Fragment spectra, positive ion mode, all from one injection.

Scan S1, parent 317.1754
strong (>30%): 155.086 [C12H11+] 183.116 [C14H15+] 169.101 [C13H13+] 168.093 [C13H12+•] 182.108 [C14H14+•] 156.092 197.131 [C15H17+] 167.085 [C13H11+] 142.077 [C11H10+•] 141.069 [C11H9+] 143.085 [C11H11+] 153.070 [C12H9+] 157.100 [C12H13+]
medium (5-30%): 154.076 55.018 [C3H3O+] 169.064 [C12H9O+] 91.054 [C7H7+] 129.069 [C10H9+] 171.079 [C12H11O+] 181.101 [C14H13+] 119.084 55.053 [C4H7+] 128.063 [C10H8+•] 93.070 [C7H9+] 211.145 211.109 131.086 [C10H11+] 159.081 [C11H11O+]
Interpretation: Composition C19H25O4+; not identified further. Retention 2.3 min.

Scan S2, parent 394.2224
strong (>30%): 197.133 [C15H17+] 211.148 [C16H19+] 169.101 [C13H13+] 183.117 [C14H15+] 155.086 [C12H11+] 143.085 [C11H11+]
medium (5-30%): 157.101 [C12H13+] 182.109 [C14H14+•] 213.163 [C16H21+] 239.143 171.117 [C13H15+] 167.086 [C13H11+] 168.092 [C13H12+•] 199.147 [C15H19+] 105.070 [C8H9+] 171.081 [C12H11O+] 196.125 [C15H16+•] 145.101 [C11H13+] 183.080 [C13H11O+] 197.096 [C14H13O+] 195.116 [C15H15+] 243.137 [C16H19O2+] 91.054 [C7H7+] 181.101 [C14H13+] 201.092 [C13H13O2+] 225.129 79.054 [C6H7+] 129.070 [C10H9+]
Interpretation: Ion C21H32NO6+, likely [M+NH4]+ of C21H28O6; structure open. Retention 2.4 min.

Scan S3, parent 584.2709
strong (>30%): 189.091 [C12H13O2+] 171.081 [C12H11O+] 205.084 [C12H13O3+] 43.017 [C2H3O+] 161.095 [C11H13O+] 217.085 [C13H13O3+] 143.085 [C11H11+] 83.049 [C5H7O+] 160.087 [C11H12O+•] 213.090 [C14H13O2+]
medium (5-30%): 277.108 [C15H17O5+] 55.054 [C4H7+] 207.101 [C12H15O3+] 231.101 [C14H15O3+] 251.090 [C13H15O5+] 147.080 [C10H11O+] 203.105 [C13H15O2+] 173.096 [C12H13O+] 249.112 [C14H17O4+] 187.073 169.063 197.095 [C14H13O+] 172.088 [C12H12O+•] 157.102 [C12H13+] 185.094 [C13H13O+] 163.075 [C10H11O2+] 270.276 43.054 [C3H7+]
Interpretation: Ion C28H42NO12+, likely [M+NH4]+ of C28H38O12; structure open. Retention 2.4 min.
Candidates for C28H38O12 [M+NH4]+, with the chance of each: CC=C(C)C(=O)OC1C(C)=C2C(C1OC(C)=O)C(C)(OC(C)=O)CC(OC(=O)CCC)C1(O)C2OC(=O)C1(C)O (9%) | C=C1C(=O)OC2C=C(C)CCC=C(C(=O)OC)C(OC(=O)CC(C)(C)O)C(OC(=O)C(C)(O)C(C)OC(C)=O)C12 (3%) | something else (88%)

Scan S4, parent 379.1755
strong (>30%): 57.069 [C4H9+] 43.017 [C2H3O+] 146.073 [C10H10O+•] 128.061 [C10H8+•] 119.084 [C9H11+] 147.080 [C10H11O+] 143.084 [C11H11+] 133.099 142.077 [C11H10+•]
medium (5-30%): 141.069 [C11H9+] 91.052 107.048 [C7H7O+] 145.063 41.038 [C3H5+] 131.085 [C10H11+] 184.086 81.030 92.058 187.111 [C13H15O+] 93.070 [C7H9+] 161.094 79.053 57.033 [C3H5O+] 131.047 189.088 77.036 154.076 174.069
Interpretation: Ion C20H27O7+, likely [M+H]+ of C20H26O7; structure open. Retention 2.5 min.

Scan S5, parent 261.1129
strong (>30%): 171.081 [C12H11O+ loss of C3H6O3] 172.089 [C12H12O+•] 173.096 [C12H13O+ loss of C3H4O3] 145.101 [C11H13+]
medium (5-30%): 215.107 [C14H15O2+ loss of CH2O2] 261.112 [precursor] 43.018 [C2H3O+] 199.112 [C14H15O+ loss of CH2O3]
weak (<5%): 187.112 [C13H15O+ loss of C2H2O3]
Interpretation: Composition C15H17O4+; not identified further. May be an in-source fragment. Retention 2.6 min.

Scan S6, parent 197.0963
strong (>30%): 77.038 [C6H5+] 91.054 [C7H7+]
medium (5-30%): 65.038 [C5H5+] 51.022 [C4H3+] 105.033 [C7H5O+ loss of C7H8]
weak (<5%): 77.084
Interpretation: Ion C14H13O+, likely [M+H]+ of C14H12O; structure open. Retention 2.7 min.

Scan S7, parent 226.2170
strong (>30%): 55.054 [C4H7+] 41.038 [C3H5+] 43.054 [C3H7+] 69.070 [C5H9+] 57.070 [C4H9+]
medium (5-30%): 44.012 [CH2NO+] 72.044 [C3H6NO+] 79.054 [C6H7+] 43.018 [C2H3O+] 55.017 [C3H3O+] 77.038 [C6H5+] 81.069 [C6H9+] 67.054 [C5H7+] 72.081 [C4H10N+] 93.069 [C7H9+]
weak (<5%): 53.038 [C4H5+]
Interpretation: Composition C14H28NO+; not identified further. Retention 2.8 min.

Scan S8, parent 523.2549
strong (>30%): 55.054 [C4H7+] 145.101 [C11H13+] 83.049 [C5H7O+] 173.096 [C12H13O+] 43.017 [C2H3O+] 57.070 [C4H9+] 143.085 [C11H11+] 171.080 [C12H11O+] 43.054 [C3H7+] 189.090 [C12H13O2+]
medium (5-30%): 161.095 [C11H13O+] 215.106 [C14H15O2+] 71.085 [C5H11+] 147.080 [C10H11O+] 125.059 [C7H9O2+] 187.111 [C13H15O+] 155.085 [C12H11+] 160.088 [C11H12O+•] 213.090 [C14H13O2+] 197.097 [C14H13O+] 191.106 [C12H15O2+] 157.101 [C12H13+] 158.072 [C11H10O+•] 171.116 [C13H15+] 251.092 [C13H15O5+] 199.111 [C14H15O+] 128.062 231.101 [C14H15O3+]
Interpretation: Composition C27H39O10+; not identified further. Retention 2.8 min.

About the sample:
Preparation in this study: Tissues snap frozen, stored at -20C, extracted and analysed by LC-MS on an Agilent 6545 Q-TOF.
Run details: run type: standard; material: nortrilobolide
Project: Thapsia Chemical Defense
Repository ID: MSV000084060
